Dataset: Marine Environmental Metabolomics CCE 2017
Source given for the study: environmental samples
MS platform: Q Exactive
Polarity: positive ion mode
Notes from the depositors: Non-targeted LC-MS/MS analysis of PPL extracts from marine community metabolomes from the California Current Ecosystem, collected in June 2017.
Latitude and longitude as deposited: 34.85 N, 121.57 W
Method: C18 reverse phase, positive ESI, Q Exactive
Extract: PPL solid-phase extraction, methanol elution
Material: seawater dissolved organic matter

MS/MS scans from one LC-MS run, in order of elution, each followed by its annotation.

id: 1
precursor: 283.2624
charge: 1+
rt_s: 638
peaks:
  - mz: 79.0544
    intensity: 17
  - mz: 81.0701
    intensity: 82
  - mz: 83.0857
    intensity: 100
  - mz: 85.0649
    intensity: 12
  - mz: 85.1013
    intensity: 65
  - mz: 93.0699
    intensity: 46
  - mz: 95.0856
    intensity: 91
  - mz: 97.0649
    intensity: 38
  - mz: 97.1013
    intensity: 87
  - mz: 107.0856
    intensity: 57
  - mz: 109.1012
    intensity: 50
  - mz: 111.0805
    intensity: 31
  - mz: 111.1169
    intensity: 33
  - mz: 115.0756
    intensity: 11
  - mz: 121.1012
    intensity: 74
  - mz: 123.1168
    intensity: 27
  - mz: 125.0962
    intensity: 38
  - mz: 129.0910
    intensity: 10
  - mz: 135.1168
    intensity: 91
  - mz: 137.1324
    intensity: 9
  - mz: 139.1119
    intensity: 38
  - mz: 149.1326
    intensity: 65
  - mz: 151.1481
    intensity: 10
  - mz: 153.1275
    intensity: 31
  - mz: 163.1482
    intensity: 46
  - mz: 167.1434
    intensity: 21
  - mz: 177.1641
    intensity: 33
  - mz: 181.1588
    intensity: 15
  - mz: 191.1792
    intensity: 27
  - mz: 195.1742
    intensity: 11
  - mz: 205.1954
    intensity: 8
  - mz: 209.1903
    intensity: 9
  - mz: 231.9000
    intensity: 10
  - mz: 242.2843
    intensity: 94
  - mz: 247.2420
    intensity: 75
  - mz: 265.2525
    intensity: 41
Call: Ion formula C18H35O2+; adduct and structure open.
Peaks: m/z 265.2525 C18H33O+ loss of H2O; m/z 247.2420 C18H31+ loss of 2 H2O; m/z 209.1903 C14H25O+ loss of C4H10O; m/z 205.1954 C15H25+ loss of C3H10O2; m/z 195.1742 C13H23O+ loss of C5H12O; m/z 181.1588 C12H21O+ loss of C6H14O; m/z 167.1434 C11H19O+ loss of C7H16O; m/z 153.1275 C10H17O+ loss of C8H18O; m/z 151.1481 C11H19+ loss of C7H16O2; m/z 149.1326 C11H17+ loss of C7H18O2; m/z 139.1119 C9H15O+ loss of C9H20O; m/z 137.1324 C10H17+ loss of C8H18O2; m/z 135.1168 C10H15+ loss of C8H20O2; m/z 129.0910 C7H13O2+ loss of C11H22; m/z 125.0962 C8H13O+ loss of C10H22O; m/z 123.1168 C9H15+ loss of C9H20O2; m/z 121.1012 C9H13+ loss of C9H22O2; m/z 115.0756 C6H11O2+ loss of C12H24; m/z 111.1169 C8H15+ loss of C10H20O2; m/z 111.0805 C7H11O+ loss of C11H24O; m/z 109.1012 C8H13+ loss of C10H22O2; m/z 107.0856 C8H11+ loss of C10H24O2; m/z 97.1013 C7H13+ loss of C11H22O2; m/z 97.0649 C6H9O+ loss of C12H26O; m/z 95.0856 C7H11+ loss of C11H24O2; m/z 93.0699 C7H9+ loss of C11H26O2; m/z 85.1013 C6H13+ loss of C12H22O2; m/z 85.0649 C5H9O+ loss of C13H26O; m/z 83.0857 C6H11+; m/z 81.0701 C6H9+; m/z 79.0544 C6H7+

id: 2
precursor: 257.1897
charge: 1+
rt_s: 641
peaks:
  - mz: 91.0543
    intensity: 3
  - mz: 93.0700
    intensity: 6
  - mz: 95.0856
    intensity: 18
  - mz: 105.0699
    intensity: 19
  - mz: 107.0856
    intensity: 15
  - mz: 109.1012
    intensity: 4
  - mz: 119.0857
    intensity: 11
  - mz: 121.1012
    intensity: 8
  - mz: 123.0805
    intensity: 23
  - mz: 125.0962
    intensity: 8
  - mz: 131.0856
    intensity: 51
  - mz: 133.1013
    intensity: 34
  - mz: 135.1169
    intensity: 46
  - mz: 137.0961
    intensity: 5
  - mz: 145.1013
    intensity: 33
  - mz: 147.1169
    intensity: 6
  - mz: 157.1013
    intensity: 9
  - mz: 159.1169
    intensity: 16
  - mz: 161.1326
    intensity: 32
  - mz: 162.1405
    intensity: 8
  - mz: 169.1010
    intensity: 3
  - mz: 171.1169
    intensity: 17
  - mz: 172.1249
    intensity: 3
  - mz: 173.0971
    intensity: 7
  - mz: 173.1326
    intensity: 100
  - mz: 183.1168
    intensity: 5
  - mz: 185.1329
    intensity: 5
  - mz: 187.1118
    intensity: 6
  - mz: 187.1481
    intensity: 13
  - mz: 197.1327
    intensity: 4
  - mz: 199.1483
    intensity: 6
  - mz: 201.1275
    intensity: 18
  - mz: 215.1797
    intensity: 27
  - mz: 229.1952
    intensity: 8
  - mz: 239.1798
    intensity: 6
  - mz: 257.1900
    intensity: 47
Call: Ion formula C18H25O+; adduct and structure open.
Peaks: m/z 257.1900 precursor; m/z 239.1798 C18H23+ loss of H2O; m/z 229.1952 C17H25+ loss of CO; m/z 215.1797 C16H23+ loss of C2H2O; m/z 201.1275 C14H17O+ loss of C4H8; m/z 199.1483 C15H19+ loss of C3H6O; m/z 187.1481 C14H19+ loss of C4H6O; m/z 187.1118 C13H15O+ loss of C5H10; m/z 185.1329 C14H17+ loss of C4H8O; m/z 183.1168 C14H15+ loss of C4H10O; m/z 173.1326 C13H17+ loss of C5H8O; m/z 173.0971 C12H13O+ loss of C6H12; m/z 171.1169 C13H15+ loss of C5H10O; m/z 161.1326 C12H17+ loss of C6H8O; m/z 159.1169 C12H15+ loss of C6H10O; m/z 157.1013 C12H13+ loss of C6H12O; m/z 147.1169 C11H15+ loss of C7H10O; m/z 145.1013 C11H13+ loss of C7H12O; m/z 137.0961 C9H13O+ loss of C9H12; m/z 135.1169 C10H15+ loss of C8H10O; m/z 133.1013 C10H13+ loss of C8H12O; m/z 131.0856 C10H11+ loss of C8H14O; m/z 125.0962 C8H13O+ loss of C10H12; m/z 123.0805 C8H11O+ loss of C10H14; m/z 121.1012 C9H13+ loss of C9H12O; m/z 119.0857 C9H11+ loss of C9H14O; m/z 109.1012 C8H13+ loss of C10H12O; m/z 107.0856 C8H11+ loss of C10H14O; m/z 105.0699 C8H9+ loss of C10H16O; m/z 95.0856 C7H11+ loss of C11H14O; m/z 93.0700 C7H9+ loss of C11H16O

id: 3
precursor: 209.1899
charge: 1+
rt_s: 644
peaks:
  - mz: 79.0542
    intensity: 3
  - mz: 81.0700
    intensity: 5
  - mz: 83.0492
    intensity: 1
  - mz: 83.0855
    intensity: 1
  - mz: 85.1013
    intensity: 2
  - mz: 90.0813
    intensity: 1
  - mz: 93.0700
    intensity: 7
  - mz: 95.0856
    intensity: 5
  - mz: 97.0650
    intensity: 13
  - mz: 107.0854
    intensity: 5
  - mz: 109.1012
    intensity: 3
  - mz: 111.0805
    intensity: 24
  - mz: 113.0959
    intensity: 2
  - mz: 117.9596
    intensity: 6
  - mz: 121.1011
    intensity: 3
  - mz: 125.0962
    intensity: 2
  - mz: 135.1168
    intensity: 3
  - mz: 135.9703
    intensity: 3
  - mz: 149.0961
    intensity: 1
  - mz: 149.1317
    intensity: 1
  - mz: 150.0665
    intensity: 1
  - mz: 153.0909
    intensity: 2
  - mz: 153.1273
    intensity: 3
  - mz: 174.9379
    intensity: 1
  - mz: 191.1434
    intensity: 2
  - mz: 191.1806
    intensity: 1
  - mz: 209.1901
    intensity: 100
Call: Ion formula C14H25O+; adduct and structure open.
Peaks: m/z 209.1901 precursor; m/z 153.1273 C10H17O+ loss of C4H8; m/z 149.1317 C11H17+ loss of C3H8O; m/z 135.1168 C10H15+ loss of C4H10O; m/z 125.0962 C8H13O+ loss of C6H12; m/z 121.1011 C9H13+ loss of C5H12O; m/z 113.0959 C7H13O+ loss of C7H12; m/z 111.0805 C7H11O+ loss of C7H14; m/z 109.1012 C8H13+ loss of C6H12O; m/z 107.0854 C8H11+ loss of C6H14O; m/z 97.0650 C6H9O+ loss of C8H16; m/z 95.0856 C7H11+ loss of C7H14O; m/z 93.0700 C7H9+ loss of C7H16O; m/z 85.1013 C6H13+ loss of C8H12O; m/z 83.0855 C6H11+ loss of C8H14O; m/z 83.0492 C5H7O+ loss of C9H18; m/z 81.0700 C6H9+ loss of C8H16O; m/z 79.0542 C6H7+ loss of C8H18O

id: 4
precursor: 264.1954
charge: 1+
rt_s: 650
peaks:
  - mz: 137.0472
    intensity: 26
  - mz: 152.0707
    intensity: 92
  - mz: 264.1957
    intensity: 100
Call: Likely formula C16H25NO2 ([M+H]+, ion C16H26NO2+). Likely class: Benzene and substituted derivatives.
Peaks: m/z 264.1957 precursor; m/z 152.0707 C8H10NO2+ loss of C8H16; m/z 137.0472 C7H7NO2+•
Candidates for C16H25NO2 [M+H]+, with the chance of each: 2-ethylhexyl 4-(methylamino)benzoate, CCCCC(CC)COC(=O)c1ccc(NC)cc1 (30%); octan-2-yl 4-(methylamino)benzoate, CCCCCCC(C)OC(=O)c1ccc(NC)cc1 (8%); something else (62%)

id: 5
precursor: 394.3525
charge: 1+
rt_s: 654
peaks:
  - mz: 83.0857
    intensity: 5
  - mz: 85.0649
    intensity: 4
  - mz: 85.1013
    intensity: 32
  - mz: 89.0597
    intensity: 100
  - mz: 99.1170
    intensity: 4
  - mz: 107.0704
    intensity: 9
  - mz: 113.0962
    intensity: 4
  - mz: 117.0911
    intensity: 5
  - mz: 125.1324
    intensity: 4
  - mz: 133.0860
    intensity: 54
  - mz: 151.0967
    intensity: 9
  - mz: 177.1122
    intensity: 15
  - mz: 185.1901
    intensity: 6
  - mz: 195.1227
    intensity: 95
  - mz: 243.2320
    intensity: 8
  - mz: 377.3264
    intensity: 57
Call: Likely formula C21H44O5 ([M+NH4]+, ion C21H48NO5+). Likely class: Organooxygen compounds.
Peaks: m/z 377.3264 C21H45O5+ loss of NH3; m/z 195.1227 C8H19O5+ loss of C13H29N; m/z 185.1901 C12H25O+; m/z 151.0967 C6H15O4+; m/z 117.0911 C6H13O2+; m/z 107.0704 C4H11O3+; m/z 85.1013 C6H13+; m/z 83.0857 C6H11+
Candidates for C21H44O5 [M+NH4]+, with the chance of each: 2-[2-[2-(2-tridecoxyethoxy)ethoxy]ethoxy]ethanol, CCCCCCCCCCCCCOCCOCCOCCOCCO (39%); 2-[2-[2-[2-(11-methyldodecoxy)ethoxy]ethoxy]ethoxy]ethanol, CC(C)CCCCCCCCCCOCCOCCOCCOCCO (11%); CCCCCCCCCC(C)CCOCCOCCOCCOCCO (in silico) (3%); something else (47%)

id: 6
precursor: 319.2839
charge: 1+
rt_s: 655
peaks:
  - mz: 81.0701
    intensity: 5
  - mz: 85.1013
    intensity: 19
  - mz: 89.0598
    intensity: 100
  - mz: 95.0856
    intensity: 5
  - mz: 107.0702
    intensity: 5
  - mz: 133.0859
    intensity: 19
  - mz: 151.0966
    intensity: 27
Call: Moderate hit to Triethylene Glycol Monododecyl Ether, CCCCCCCCCCCCOCCOCCOCCO; C18H38O4 as [M+H]+. The formula is firmer than the structure. Branching and double-bond position are not determined by this spectrum.
Peaks: m/z 151.0966 C6H15O4+ loss of C12H24; m/z 107.0702 C4H11O3+; m/z 85.1013 C6H13+

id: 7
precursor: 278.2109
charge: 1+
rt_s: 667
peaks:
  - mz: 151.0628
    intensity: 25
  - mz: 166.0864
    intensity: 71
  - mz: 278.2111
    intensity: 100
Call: [M+H]+, C17H27NO2, C(=O)(OCC(CC)CCCC)c1ccc(N(C)C)cc1, 2-Ethylhexyl 4-(dimethylamino)benzoate [level 2] Could also be Terbucarb (CNC(=O)Oc1c(C(C)(C)C)cc(C)cc1C(C)(C)C). Compound class: Benzenoids / Benzene and substituted derivatives.
Peaks: m/z 278.2111 precursor; m/z 166.0864 C9H12NO2+ loss of C8H16; m/z 151.0628 C8H9NO2+•

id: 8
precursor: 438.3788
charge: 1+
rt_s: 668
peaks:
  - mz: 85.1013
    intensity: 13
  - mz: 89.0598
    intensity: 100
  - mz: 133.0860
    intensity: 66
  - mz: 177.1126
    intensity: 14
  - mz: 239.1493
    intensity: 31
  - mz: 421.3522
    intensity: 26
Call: Likely formula C23H48O6 ([M+NH4]+, ion C23H52NO6+). Likely class: Organooxygen compounds.
Peaks: m/z 421.3522 C23H49O6+ loss of NH3; m/z 239.1493 C10H23O6+ loss of C13H29N; m/z 85.1013 C6H13+
Candidates for C23H48O6 [M+NH4]+, with the chance of each: 2-[2-[2-[2-(2-tridecoxyethoxy)ethoxy]ethoxy]ethoxy]ethanol, CCCCCCCCCCCCCOCCOCCOCCOCCOCCO (30%); something else (70%)

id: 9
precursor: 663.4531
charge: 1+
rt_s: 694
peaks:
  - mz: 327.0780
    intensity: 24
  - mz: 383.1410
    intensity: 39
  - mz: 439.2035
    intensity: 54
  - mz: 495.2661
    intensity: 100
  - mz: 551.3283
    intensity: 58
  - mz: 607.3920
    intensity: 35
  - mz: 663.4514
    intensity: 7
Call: Neutral formula C42H63O4P ([M+H]+); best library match Tris(2,4-di-tert-butylphenyl)phosphate, SMILES CC(C)(C)c1ccc(OP(=O)(Oc2ccc(C(C)(C)C)cc2C(C)(C)C)Oc2ccc(C(C)(C)C)cc2C(C)(C)C)c(C(C)(C)C)c1.
Peaks: m/z 663.4514 precursor; m/z 607.3920 C38H56O4P+ loss of C4H8; m/z 551.3283 C34H48O4P+ loss of C8H16; m/z 495.2661 C30H40O4P+ loss of C12H24; m/z 439.2035 C26H32O4P+; m/z 383.1410 C22H24O4P+

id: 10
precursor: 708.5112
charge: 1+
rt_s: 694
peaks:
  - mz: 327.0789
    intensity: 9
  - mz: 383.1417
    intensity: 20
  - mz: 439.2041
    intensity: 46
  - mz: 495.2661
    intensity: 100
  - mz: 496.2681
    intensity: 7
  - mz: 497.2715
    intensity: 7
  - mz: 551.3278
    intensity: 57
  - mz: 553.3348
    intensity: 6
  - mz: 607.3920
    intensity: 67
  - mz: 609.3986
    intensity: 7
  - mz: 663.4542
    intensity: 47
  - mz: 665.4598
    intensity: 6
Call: Not annotated.

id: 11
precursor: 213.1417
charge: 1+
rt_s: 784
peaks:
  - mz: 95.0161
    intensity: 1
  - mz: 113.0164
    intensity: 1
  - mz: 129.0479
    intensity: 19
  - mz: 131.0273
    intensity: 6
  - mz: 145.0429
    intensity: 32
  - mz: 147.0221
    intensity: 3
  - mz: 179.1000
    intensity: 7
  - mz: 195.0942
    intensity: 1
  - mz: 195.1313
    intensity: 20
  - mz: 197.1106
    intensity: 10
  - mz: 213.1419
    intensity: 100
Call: No annotation.

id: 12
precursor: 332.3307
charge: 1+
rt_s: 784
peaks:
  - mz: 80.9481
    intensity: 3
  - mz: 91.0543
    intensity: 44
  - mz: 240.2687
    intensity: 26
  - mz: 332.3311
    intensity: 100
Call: Benzyl-dimethyl-tetradecylammonium, CCCCCCCCCCCCCC[N+](C)(C)Cc1ccccc1 or a close isomer (C23H42N, [M]+). Likely class: Benzene and substituted derivatives.
Peaks: m/z 332.3311 precursor; m/z 240.2687 C16H34N+ loss of C7H8; m/z 91.0543 C7H7+
Candidates for C23H42N [M]+, with the chance of each: Benzyl-dimethyl-tetradecylammonium, CCCCCCCCCCCCCC[N+](C)(C)Cc1ccccc1 (94%); something else (6%)
